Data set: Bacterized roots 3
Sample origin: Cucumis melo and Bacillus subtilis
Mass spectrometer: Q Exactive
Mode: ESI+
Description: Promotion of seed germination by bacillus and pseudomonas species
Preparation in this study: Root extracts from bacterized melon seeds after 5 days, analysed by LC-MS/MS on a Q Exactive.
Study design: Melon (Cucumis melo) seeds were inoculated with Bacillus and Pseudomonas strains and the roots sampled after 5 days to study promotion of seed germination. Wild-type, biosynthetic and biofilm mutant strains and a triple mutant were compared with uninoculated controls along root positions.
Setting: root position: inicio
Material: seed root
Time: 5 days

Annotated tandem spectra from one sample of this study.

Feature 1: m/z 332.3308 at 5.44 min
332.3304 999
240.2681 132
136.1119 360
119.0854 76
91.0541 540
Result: The ion is C23H42N+. Class: Benzene and substituted derivatives.
Fragment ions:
- 91.0541: C7H7+
- 119.0854: C9H11+
- 136.1119: C9H14N+
- 240.2681: C16H34N+ loss of C7H8
- 332.3304: C23H42N+ (precursor)

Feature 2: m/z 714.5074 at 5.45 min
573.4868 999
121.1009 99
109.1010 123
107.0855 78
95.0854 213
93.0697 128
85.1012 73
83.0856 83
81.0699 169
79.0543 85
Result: PE 34:3, C39H72NO8P, [M+H]+; phosphatidylethanolamine by its class-specific fragments.
Fragment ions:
- 79.0543: C6H7+
- 81.0699: C6H9+
- 83.0856: C6H11+
- 85.1012: C6H13+
- 93.0697: C7H9+
- 95.0854: C7H11+
- 107.0855: C8H11+
- 109.1010: C8H13+
- 121.1009: C9H13+
- 573.4868: C37H65O4+

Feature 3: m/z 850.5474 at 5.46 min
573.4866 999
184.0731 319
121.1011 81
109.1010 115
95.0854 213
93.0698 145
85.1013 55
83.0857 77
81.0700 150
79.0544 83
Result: The ion is C43H81NO13P+. Class: Glycerophospholipids.
Fragment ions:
- 79.0544: C6H7+
- 81.0700: C6H9+
- 83.0857: C6H11+
- 85.1013: C6H13+
- 93.0698: C7H9+
- 95.0854: C7H11+
- 109.1010: C8H13+
- 121.1011: C9H13+
- 184.0731: C5H15NO4P+
- 573.4866: C37H65O4+

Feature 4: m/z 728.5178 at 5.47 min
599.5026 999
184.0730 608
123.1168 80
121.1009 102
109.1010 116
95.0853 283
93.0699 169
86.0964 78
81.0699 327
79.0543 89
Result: Fragments are those of a phosphatidylcholine. Mass fits PC 32:3, C40H74NO8P, as [M+H]+.
Fragment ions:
- 79.0543: C6H7+
- 81.0699: C6H9+
- 86.0964: C5H12N+
- 93.0699: C7H9+
- 95.0853: C7H11+
- 109.1010: C8H13+
- 121.1009: C9H13+
- 123.1168: C9H15+
- 184.0730: C5H15NO4P+
- 599.5026: C39H67O4+

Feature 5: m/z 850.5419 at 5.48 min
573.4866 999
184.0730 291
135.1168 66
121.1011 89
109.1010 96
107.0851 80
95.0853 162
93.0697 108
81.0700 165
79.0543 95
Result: The ion is C43H81NO13P+. Class: Glycerophospholipids.
Fragment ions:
- 79.0543: C6H7+
- 81.0700: C6H9+
- 93.0697: C7H9+
- 95.0853: C7H11+
- 107.0851: C8H11+
- 109.1010: C8H13+
- 121.1011: C9H13+
- 135.1168: C10H15+
- 184.0730: C5H15NO4P+
- 573.4866: C37H65O4+

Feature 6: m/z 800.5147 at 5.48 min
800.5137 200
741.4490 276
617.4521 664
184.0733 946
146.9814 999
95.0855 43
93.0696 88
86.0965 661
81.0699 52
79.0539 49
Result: The ion is C44H76NNaO8P+. Class: Glycerophospholipids.
Fragment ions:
- 79.0539: C6H7+
- 81.0699: C6H9+
- 86.0965: C5H12N+
- 93.0696: C7H9+
- 95.0855: C7H11+
- 146.9814: C2H5NaO4P+
- 741.4490: C41H67NaO8P+ loss of C3H9N
- 800.5137: C44H76NNaO8P+ (precursor)

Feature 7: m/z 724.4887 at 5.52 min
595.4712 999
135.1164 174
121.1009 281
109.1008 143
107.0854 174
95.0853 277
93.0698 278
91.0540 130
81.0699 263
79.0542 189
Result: The ion is C38H72NNaO8P+. Another ion of the same compound would help confirm this.
Fragment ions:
- 79.0542: C6H7+
- 81.0699: C6H9+
- 91.0540: C7H7+
- 93.0698: C7H9+
- 95.0853: C7H11+
- 107.0854: C8H11+
- 109.1008: C8H13+
- 121.1009: C9H13+
- 135.1164: C10H15+

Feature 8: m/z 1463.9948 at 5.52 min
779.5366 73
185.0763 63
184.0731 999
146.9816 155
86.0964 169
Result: Unknown.
